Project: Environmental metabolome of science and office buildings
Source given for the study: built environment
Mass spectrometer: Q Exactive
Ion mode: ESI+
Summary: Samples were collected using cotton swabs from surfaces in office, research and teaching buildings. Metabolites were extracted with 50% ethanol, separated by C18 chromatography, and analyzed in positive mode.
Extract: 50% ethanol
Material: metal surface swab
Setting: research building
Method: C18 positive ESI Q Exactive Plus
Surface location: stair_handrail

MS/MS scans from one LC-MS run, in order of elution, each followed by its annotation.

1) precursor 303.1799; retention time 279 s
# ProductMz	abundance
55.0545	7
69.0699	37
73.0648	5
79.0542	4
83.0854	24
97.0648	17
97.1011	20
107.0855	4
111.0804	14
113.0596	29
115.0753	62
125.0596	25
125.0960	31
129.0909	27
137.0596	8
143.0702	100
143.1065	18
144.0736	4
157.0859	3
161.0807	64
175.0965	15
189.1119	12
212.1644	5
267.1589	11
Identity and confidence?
C15H27O6+; most likely C15H26O6 as [M+H]+. No structure assigned. Confidence 0.90.
Peak assignments: 55.0545 C4H7+; 69.0699 C5H9+; 73.0648 C4H9O+; 79.0542 C6H7+; 83.0854 C6H11+; 97.0648 C6H9O+; 97.1011 C7H13+; 107.0855 C8H11+; 111.0804 C7H11O+; 113.0596 C6H9O2+; 115.0753 C6H11O2+; 125.0596 C7H9O2+; 125.0960 C8H13O+; 129.0909 C7H13O2+; 137.0596 C8H9O2+; 143.0702 C7H11O3+; 143.1065 C8H15O2+; 161.0807 C7H13O4+; 175.0965 C8H15O4+; 189.1119 C9H17O4+; 267.1589 C15H23O4+

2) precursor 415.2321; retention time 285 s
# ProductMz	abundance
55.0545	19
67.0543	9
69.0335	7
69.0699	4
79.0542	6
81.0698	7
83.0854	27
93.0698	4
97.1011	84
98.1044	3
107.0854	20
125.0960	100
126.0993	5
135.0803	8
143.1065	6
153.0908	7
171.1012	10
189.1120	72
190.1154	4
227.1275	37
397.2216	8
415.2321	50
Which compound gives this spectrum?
The ion is C21H35O8+. Confidence 0.94.
Peak assignments: 55.0545 C4H7+; 67.0543 C5H7+; 69.0335 C4H5O+; 79.0542 C6H7+; 81.0698 C6H9+; 83.0854 C6H11+; 93.0698 C7H9+; 97.1011 C7H13+; 107.0854 C8H11+; 125.0960 C8H13O+; 135.0803 C9H11O+; 143.1065 C8H15O2+; 153.0908 C9H13O2+; 171.1012 C9H15O3+; 189.1120 C9H17O4+; 227.1275 C12H19O4+; 397.2216 C21H33O7+; 415.2321 C21H35O8+ (precursor)

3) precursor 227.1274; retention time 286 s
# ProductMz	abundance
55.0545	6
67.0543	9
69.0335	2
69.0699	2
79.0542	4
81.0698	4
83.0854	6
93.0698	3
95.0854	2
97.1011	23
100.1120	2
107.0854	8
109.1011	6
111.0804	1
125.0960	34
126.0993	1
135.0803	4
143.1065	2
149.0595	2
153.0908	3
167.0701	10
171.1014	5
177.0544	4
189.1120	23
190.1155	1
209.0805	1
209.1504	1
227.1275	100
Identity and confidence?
The ion is C12H19O4+. Possibly formed in the source. Confidence 0.99.
Peak assignments: 55.0545 C4H7+; 67.0543 C5H7+; 69.0335 C4H5O+; 69.0699 C5H9+; 79.0542 C6H7+; 81.0698 C6H9+; 83.0854 C6H11+; 93.0698 C7H9+; 95.0854 C7H11+; 97.1011 C7H13+; 107.0854 C8H11+; 109.1011 C8H13+; 111.0804 C7H11O+; 125.0960 C8H13O+; 135.0803 C9H11O+; 143.1065 C8H15O2+; 149.0595 C9H9O2+; 153.0908 C9H13O2+; 167.0701 C9H11O3+; 171.1014 C9H15O3+; 189.1120 C9H17O4+; 227.1275 C12H19O4+ (precursor)

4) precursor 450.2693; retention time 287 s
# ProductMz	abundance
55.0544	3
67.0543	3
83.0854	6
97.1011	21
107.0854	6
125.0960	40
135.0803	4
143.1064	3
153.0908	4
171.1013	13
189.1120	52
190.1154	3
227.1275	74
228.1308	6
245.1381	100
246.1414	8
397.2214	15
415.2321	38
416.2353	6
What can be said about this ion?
Best ion formula, uncertain: C21H40NO9+.
Peak assignments: 83.0854 C6H11+; 97.1011 C7H13+; 107.0854 C8H11+; 125.0960 C8H13O+; 171.1013 C9H15O3+; 189.1120 C9H17O4+; 227.1275 C12H19O4+; 245.1381 C12H21O5+; 397.2214 C21H33O7+; 415.2321 C21H35O8+

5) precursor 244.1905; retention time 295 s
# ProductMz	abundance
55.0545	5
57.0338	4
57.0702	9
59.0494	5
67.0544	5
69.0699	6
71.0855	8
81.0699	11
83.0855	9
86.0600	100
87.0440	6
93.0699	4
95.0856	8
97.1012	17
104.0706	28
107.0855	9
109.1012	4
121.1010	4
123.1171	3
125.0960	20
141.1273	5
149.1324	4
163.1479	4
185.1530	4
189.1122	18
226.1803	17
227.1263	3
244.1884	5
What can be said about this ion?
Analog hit: 3-hydroxytetradecanoyl GABA | CCCCCCCCCCCC(O)CC(=O)NCCCC(=O)O | [M+H-H2O]+ | delta -68.0626 | -C5H8. Ion formula C13H26NO3+. The scaffold is a hypothesis.
Peak assignments: 55.0545 C4H7+; 57.0702 C4H9+; 67.0544 C5H7+; 69.0699 C5H9+; 81.0699 C6H9+; 83.0855 C6H11+; 86.0600 C4H8NO+; 87.0440 C4H7O2+; 93.0699 C7H9+; 95.0856 C7H11+; 97.1012 C7H13+; 104.0706 C4H10NO2+; 107.0855 C8H11+; 109.1012 C8H13+; 121.1010 C9H13+; 123.1171 C9H15+; 141.1273 C9H17O+; 149.1324 C11H17+; 226.1803 C13H24NO2+; 244.1884 C13H26NO3+ (precursor)

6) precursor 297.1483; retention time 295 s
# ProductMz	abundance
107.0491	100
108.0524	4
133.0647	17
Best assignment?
The ion is C19H21O3+. Confidence 1.00.
Peak assignments: 107.0491 C7H7O+; 133.0647 C9H9O+

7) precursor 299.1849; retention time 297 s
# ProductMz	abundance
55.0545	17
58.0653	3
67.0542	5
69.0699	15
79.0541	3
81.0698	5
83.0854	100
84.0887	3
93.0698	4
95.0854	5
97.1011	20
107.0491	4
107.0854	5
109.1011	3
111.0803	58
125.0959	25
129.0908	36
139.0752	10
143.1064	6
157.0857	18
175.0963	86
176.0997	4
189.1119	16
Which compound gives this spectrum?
Best ion formula, uncertain: C16H27O5+. Confidence 0.81.
Peak assignments: 55.0545 C4H7+; 67.0542 C5H7+; 69.0699 C5H9+; 81.0698 C6H9+; 83.0854 C6H11+; 93.0698 C7H9+; 95.0854 C7H11+; 97.1011 C7H13+; 107.0854 C8H11+; 111.0803 C7H11O+; 125.0959 C8H13O+; 129.0908 C7H13O2+; 139.0752 C8H11O2+; 143.1064 C8H15O2+; 157.0857 C8H13O3+; 175.0963 C8H15O4+; 189.1119 C9H17O4+

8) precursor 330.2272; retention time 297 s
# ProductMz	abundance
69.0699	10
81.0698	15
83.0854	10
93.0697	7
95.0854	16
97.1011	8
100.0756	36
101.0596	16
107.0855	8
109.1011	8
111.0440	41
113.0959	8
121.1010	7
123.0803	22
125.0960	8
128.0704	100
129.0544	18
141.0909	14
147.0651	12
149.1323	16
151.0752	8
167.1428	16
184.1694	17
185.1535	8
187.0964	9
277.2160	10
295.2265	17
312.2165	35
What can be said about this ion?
C17H32NO5+; most likely C17H31NO5 as [M+H]+. No structure assigned. Confidence 0.80.
Peak assignments: 69.0699 C5H9+; 81.0698 C6H9+; 83.0854 C6H11+; 93.0697 C7H9+; 95.0854 C7H11+; 97.1011 C7H13+; 100.0756 C5H10NO+; 101.0596 C5H9O2+; 107.0855 C8H11+; 109.1011 C8H13+; 111.0440 C6H7O2+; 113.0959 C7H13O+; 121.1010 C9H13+; 123.0803 C8H11O+; 125.0960 C8H13O+; 128.0704 C6H10NO2+; 129.0544 C6H9O3+; 141.0909 C8H13O2+; 147.0651 C6H11O4+; 149.1323 C11H17+; 151.0752 C9H11O2+; 167.1428 C11H19O+; 184.1694 C11H22NO+; 185.1535 C11H21O2+; 187.0964 C9H15O4+; 312.2165 C17H30NO4+

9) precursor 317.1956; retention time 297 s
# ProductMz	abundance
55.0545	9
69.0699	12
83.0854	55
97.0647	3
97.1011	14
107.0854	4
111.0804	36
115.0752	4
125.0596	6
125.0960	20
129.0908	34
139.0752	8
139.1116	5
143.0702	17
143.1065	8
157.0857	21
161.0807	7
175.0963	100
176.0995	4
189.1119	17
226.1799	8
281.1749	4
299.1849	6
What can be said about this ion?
C16H29O6+; most likely C16H28O6 as [M+H]+. No structure assigned. Confidence 0.95.
Structure candidates for C16H28O6 [M+H]+, most likely first: O=C(O)CCCCCCCOC(=O)CCCCCCC(=O)O (in silico), p=0.14; CCC(CCCC(=O)O)COC(=O)CCCCCCC(=O)O (in silico), p=0.04; other, p=0.82
Peak assignments: 55.0545 C4H7+; 69.0699 C5H9+; 83.0854 C6H11+; 97.1011 C7H13+; 107.0854 C8H11+; 111.0804 C7H11O+; 115.0752 C6H11O2+; 125.0596 C7H9O2+; 125.0960 C8H13O+; 129.0908 C7H13O2+; 139.0752 C8H11O2+; 139.1116 C9H15O+; 143.0702 C7H11O3+; 143.1065 C8H15O2+; 157.0857 C8H13O3+; 161.0807 C7H13O4+; 175.0963 C8H15O4+; 189.1119 C9H17O4+; 299.1849 C16H27O5+

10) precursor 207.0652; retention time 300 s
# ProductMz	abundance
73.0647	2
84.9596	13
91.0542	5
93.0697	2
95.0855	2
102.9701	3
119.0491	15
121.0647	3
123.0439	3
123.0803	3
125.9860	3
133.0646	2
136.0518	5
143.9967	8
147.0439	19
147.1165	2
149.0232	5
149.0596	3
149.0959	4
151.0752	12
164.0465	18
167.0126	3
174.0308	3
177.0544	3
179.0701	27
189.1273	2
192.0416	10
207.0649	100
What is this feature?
The ion is C11H11O4+. Confidence 1.00.
Peak assignments: 91.0542 C7H7+; 93.0697 C7H9+; 119.0491 C8H7O+; 121.0647 C8H9O+; 123.0439 C7H7O2+; 123.0803 C8H11O+; 133.0646 C9H9O+; 136.0518 C8H8O2+•; 147.0439 C9H7O2+; 149.0232 C8H5O3+; 149.0596 C9H9O2+; 151.0752 C9H11O2+; 164.0465 C9H8O3+•; 174.0308 C10H6O3+•; 177.0544 C10H9O3+; 179.0701 C10H11O3+; 192.0416 C10H8O4+•; 207.0649 C11H11O4+ (precursor)

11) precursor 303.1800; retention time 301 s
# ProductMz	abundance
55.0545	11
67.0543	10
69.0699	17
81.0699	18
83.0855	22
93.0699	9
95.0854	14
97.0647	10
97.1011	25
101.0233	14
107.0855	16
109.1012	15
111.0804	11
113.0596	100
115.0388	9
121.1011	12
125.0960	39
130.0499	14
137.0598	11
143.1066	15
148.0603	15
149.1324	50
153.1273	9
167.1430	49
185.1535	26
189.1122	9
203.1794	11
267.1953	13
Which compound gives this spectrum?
C15H27O6+; most likely C15H26O6 as [M+H]+. No structure assigned. Class: Fatty Acyls. Confidence 0.98.
Peak assignments: 55.0545 C4H7+; 67.0543 C5H7+; 69.0699 C5H9+; 81.0699 C6H9+; 83.0855 C6H11+; 93.0699 C7H9+; 95.0854 C7H11+; 97.0647 C6H9O+; 97.1011 C7H13+; 101.0233 C4H5O3+; 107.0855 C8H11+; 109.1012 C8H13+; 111.0804 C7H11O+; 113.0596 C6H9O2+; 115.0388 C5H7O3+; 121.1011 C9H13+; 125.0960 C8H13O+; 137.0598 C8H9O2+; 143.1066 C8H15O2+; 149.1324 C11H17+; 153.1273 C10H17O+; 167.1430 C11H19O+; 185.1535 C11H21O2+; 189.1122 C9H17O4+

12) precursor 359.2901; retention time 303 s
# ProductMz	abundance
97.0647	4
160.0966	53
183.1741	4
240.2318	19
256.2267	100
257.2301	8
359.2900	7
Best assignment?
C19H39N2O4+ fits the precursor and fragments; [M+H]+ of C19H38N2O4. Structure not assigned.
Peak assignments: 160.0966 C7H14NO3+; 240.2318 C15H30NO+; 256.2267 C15H30NO2+; 359.2900 C19H39N2O4+ (precursor)

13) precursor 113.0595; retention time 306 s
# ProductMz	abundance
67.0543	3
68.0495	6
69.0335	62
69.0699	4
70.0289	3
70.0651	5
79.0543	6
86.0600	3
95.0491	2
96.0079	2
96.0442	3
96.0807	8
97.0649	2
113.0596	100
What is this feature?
The ion is C6H9O2+. Confidence 1.00.
Structure candidates for C6H10O3 [M+H-H2O]+, most likely first: (Hydroxyethyl)methacrylate, C=C(C)C(=O)OCCO, p=0.39; other, p=0.61
Peak assignments: 67.0543 C5H7+; 69.0335 C4H5O+; 69.0699 C5H9+; 113.0596 C6H9O2+ (precursor)

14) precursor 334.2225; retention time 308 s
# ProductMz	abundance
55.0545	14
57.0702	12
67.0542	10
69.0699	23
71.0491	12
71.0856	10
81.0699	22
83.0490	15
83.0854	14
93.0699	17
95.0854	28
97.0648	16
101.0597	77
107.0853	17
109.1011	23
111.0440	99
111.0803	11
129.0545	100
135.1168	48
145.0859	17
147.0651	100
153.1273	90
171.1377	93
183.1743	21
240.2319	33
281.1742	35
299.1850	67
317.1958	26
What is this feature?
The ion is C16H32NO6+. Confidence 1.00.
Peak assignments: 55.0545 C4H7+; 57.0702 C4H9+; 67.0542 C5H7+; 69.0699 C5H9+; 71.0491 C4H7O+; 71.0856 C5H11+; 81.0699 C6H9+; 83.0490 C5H7O+; 83.0854 C6H11+; 93.0699 C7H9+; 95.0854 C7H11+; 97.0648 C6H9O+; 101.0597 C5H9O2+; 107.0853 C8H11+; 109.1011 C8H13+; 111.0440 C6H7O2+; 111.0803 C7H11O+; 129.0545 C6H9O3+; 135.1168 C10H15+; 145.0859 C7H13O3+; 147.0651 C6H11O4+; 153.1273 C10H17O+; 171.1377 C10H19O2+; 183.1743 C12H23O+; 281.1742 C16H25O4+; 299.1850 C16H27O5+; 317.1958 C16H29O6+

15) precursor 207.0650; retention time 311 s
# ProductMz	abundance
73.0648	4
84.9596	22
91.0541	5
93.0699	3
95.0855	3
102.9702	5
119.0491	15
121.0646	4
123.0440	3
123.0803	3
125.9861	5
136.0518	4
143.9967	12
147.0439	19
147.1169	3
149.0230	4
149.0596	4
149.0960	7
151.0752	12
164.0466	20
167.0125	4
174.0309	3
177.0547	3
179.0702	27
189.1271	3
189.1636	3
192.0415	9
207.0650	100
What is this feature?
C11H11O4+; most likely C11H10O4 as [M+H]+. No structure assigned. Confidence 0.95.
Peak assignments: 91.0541 C7H7+; 93.0699 C7H9+; 119.0491 C8H7O+; 121.0646 C8H9O+; 123.0440 C7H7O2+; 123.0803 C8H11O+; 136.0518 C8H8O2+•; 147.0439 C9H7O2+; 149.0230 C8H5O3+; 149.0596 C9H9O2+; 151.0752 C9H11O2+; 164.0466 C9H8O3+•; 174.0309 C10H6O3+•; 177.0547 C10H9O3+; 179.0702 C10H11O3+; 192.0415 C10H8O4+•; 207.0650 C11H11O4+ (precursor)

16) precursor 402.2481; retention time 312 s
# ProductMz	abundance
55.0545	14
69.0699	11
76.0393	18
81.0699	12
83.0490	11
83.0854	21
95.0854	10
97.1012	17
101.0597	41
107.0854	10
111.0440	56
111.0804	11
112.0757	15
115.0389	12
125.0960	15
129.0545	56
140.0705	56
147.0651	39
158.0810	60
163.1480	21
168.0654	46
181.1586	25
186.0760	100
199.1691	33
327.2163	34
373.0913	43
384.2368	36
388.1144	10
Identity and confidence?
C20H36NO7+; most likely C20H35NO7 as [M+H]+. No structure assigned. Class: Carboxylic acids and derivatives. Confidence 0.99.
Peak assignments: 55.0545 C4H7+; 69.0699 C5H9+; 76.0393 C2H6NO2+; 81.0699 C6H9+; 83.0490 C5H7O+; 83.0854 C6H11+; 95.0854 C7H11+; 97.1012 C7H13+; 101.0597 C5H9O2+; 107.0854 C8H11+; 111.0440 C6H7O2+; 111.0804 C7H11O+; 112.0757 C6H10NO+; 115.0389 C5H7O3+; 125.0960 C8H13O+; 129.0545 C6H9O3+; 140.0705 C7H10NO2+; 147.0651 C6H11O4+; 158.0810 C7H12NO3+; 163.1480 C12H19+; 168.0654 C8H10NO3+; 181.1586 C12H21O+; 186.0760 C8H12NO4+; 199.1691 C12H23O2+; 327.2163 C18H31O5+; 384.2368 C20H34NO6+

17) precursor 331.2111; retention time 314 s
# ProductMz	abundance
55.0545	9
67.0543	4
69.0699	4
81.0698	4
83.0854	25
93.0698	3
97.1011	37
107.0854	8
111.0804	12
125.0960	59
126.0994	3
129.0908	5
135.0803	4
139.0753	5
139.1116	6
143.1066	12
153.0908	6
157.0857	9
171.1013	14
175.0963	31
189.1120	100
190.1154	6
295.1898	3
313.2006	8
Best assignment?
C17H31O6+; most likely C17H30O6 as [M+H]+. No structure assigned. Confidence 0.96.
Structure candidates for C17H30O6 [M+H]+, most likely first: O=C(O)CCCCCCCOC(=O)CCCCCCCC(=O)O (in silico), p=0.10; other, p=0.90
Peak assignments: 55.0545 C4H7+; 69.0699 C5H9+; 81.0698 C6H9+; 83.0854 C6H11+; 97.1011 C7H13+; 107.0854 C8H11+; 111.0804 C7H11O+; 125.0960 C8H13O+; 129.0908 C7H13O2+; 135.0803 C9H11O+; 139.0753 C8H11O2+; 139.1116 C9H15O+; 143.1066 C8H15O2+; 153.0908 C9H13O2+; 157.0857 C8H13O3+; 171.1013 C9H15O3+; 175.0963 C8H15O4+; 189.1120 C9H17O4+; 313.2006 C17H29O5+

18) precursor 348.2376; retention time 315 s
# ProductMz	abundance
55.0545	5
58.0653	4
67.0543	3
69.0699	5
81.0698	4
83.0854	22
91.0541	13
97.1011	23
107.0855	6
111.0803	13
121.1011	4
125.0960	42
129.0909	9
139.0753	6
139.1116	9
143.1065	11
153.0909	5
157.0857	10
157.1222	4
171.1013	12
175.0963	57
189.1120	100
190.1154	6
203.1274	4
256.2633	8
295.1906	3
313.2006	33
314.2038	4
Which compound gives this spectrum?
C17H34NO6+; most likely C17H30O6 as [M+NH4]+. No structure assigned. Confidence 0.92.
Peak assignments: 55.0545 C4H7+; 69.0699 C5H9+; 83.0854 C6H11+; 91.0541 C7H7+; 97.1011 C7H13+; 107.0855 C8H11+; 111.0803 C7H11O+; 121.1011 C9H13+; 125.0960 C8H13O+; 129.0909 C7H13O2+; 139.0753 C8H11O2+; 139.1116 C9H15O+; 143.1065 C8H15O2+; 153.0909 C9H13O2+; 157.0857 C8H13O3+; 157.1222 C9H17O2+; 171.1013 C9H15O3+; 175.0963 C8H15O4+; 189.1120 C9H17O4+; 203.1274 C10H19O4+; 313.2006 C17H29O5+

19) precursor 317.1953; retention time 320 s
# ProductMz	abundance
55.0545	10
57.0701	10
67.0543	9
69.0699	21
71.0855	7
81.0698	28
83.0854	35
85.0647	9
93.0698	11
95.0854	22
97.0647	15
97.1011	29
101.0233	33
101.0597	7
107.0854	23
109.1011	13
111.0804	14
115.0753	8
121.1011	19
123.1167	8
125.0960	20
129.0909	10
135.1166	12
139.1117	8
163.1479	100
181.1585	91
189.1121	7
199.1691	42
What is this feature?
C16H29O6+; most likely C16H28O6 as [M+H]+. No structure assigned. Class: Fatty Acyls. Confidence 0.93.
Structure candidates for C16H28O6 [M+H]+, most likely first: 12-(3-carboxypropanoyloxy)dodecanoic acid, O=C(O)CCCCCCCCCCCOC(=O)CCC(=O)O, p=0.20; other, p=0.80
Peak assignments: 55.0545 C4H7+; 57.0701 C4H9+; 67.0543 C5H7+; 69.0699 C5H9+; 71.0855 C5H11+; 81.0698 C6H9+; 83.0854 C6H11+; 85.0647 C5H9O+; 93.0698 C7H9+; 95.0854 C7H11+; 97.0647 C6H9O+; 97.1011 C7H13+; 101.0233 C4H5O3+; 101.0597 C5H9O2+; 107.0854 C8H11+; 109.1011 C8H13+; 111.0804 C7H11O+; 115.0753 C6H11O2+; 121.1011 C9H13+; 123.1167 C9H15+; 125.0960 C8H13O+; 129.0909 C7H13O2+; 135.1166 C10H15+; 139.1117 C9H15O+; 163.1479 C12H19+; 181.1585 C12H21O+; 189.1121 C9H17O4+; 199.1691 C12H23O2+

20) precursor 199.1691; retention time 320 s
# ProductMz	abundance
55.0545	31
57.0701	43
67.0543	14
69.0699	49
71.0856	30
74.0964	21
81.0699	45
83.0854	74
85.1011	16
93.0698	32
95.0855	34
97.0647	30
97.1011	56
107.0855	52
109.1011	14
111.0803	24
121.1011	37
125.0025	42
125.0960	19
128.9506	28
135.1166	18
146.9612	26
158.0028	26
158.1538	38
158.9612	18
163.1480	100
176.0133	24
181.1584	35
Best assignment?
The ion is C12H23O2+. Confidence 1.00.
Structure candidates, most likely first: 5-Dodecanolide, CCCCCCCC1CCCC(=O)O1 as [M+H]+, p=0.30; 3-hydroxylauric acid, CCCCCCCCCC(O)CC(=O)O as [M+H-H2O]+, p=0.03; other, p=0.67
Peak assignments: 55.0545 C4H7+; 57.0701 C4H9+; 67.0543 C5H7+; 69.0699 C5H9+; 71.0856 C5H11+; 81.0699 C6H9+; 83.0854 C6H11+; 85.1011 C6H13+; 93.0698 C7H9+; 95.0855 C7H11+; 97.0647 C6H9O+; 97.1011 C7H13+; 107.0855 C8H11+; 109.1011 C8H13+; 111.0803 C7H11O+; 121.1011 C9H13+; 125.0960 C8H13O+; 135.1166 C10H15+; 163.1480 C12H19+; 181.1584 C12H21O+

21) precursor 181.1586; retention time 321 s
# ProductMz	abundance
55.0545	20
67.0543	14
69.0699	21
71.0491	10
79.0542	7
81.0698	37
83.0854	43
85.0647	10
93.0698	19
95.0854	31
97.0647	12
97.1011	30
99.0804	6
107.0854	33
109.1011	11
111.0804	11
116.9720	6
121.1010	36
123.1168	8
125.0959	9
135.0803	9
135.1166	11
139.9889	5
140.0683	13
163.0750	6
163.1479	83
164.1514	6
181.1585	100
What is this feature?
The ion is C12H21O+. Confidence 1.00.
Peak assignments: 55.0545 C4H7+; 67.0543 C5H7+; 69.0699 C5H9+; 71.0491 C4H7O+; 79.0542 C6H7+; 81.0698 C6H9+; 83.0854 C6H11+; 85.0647 C5H9O+; 93.0698 C7H9+; 95.0854 C7H11+; 97.0647 C6H9O+; 97.1011 C7H13+; 99.0804 C6H11O+; 107.0854 C8H11+; 109.1011 C8H13+; 111.0804 C7H11O+; 121.1010 C9H13+; 123.1168 C9H15+; 125.0959 C8H13O+; 135.1166 C10H15+; 163.1479 C12H19+; 181.1585 C12H21O+ (precursor)

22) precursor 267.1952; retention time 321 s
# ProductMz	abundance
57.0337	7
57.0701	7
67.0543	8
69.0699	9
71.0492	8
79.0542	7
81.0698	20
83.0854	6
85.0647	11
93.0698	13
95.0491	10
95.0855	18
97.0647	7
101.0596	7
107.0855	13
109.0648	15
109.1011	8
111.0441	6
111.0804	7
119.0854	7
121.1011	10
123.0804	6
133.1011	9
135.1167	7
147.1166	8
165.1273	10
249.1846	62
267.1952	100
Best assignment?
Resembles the [M+H-2H2O]+ spectrum of FA 18:2;O3 (m/z 293.2111); the precursor differs by -C2H2. That gives C16H27O3+. The formula is firmer than the structure.
Peak assignments: 57.0701 C4H9+; 67.0543 C5H7+; 69.0699 C5H9+; 71.0492 C4H7O+; 79.0542 C6H7+; 81.0698 C6H9+; 83.0854 C6H11+; 93.0698 C7H9+; 95.0491 C6H7O+; 95.0855 C7H11+; 97.0647 C6H9O+; 107.0855 C8H11+; 109.0648 C7H9O+; 109.1011 C8H13+; 111.0804 C7H11O+; 119.0854 C9H11+; 121.1011 C9H13+; 123.0804 C8H11O+; 133.1011 C10H13+; 135.1167 C10H15+; 147.1166 C11H15+; 249.1846 C16H25O2+; 267.1952 C16H27O3+ (precursor)
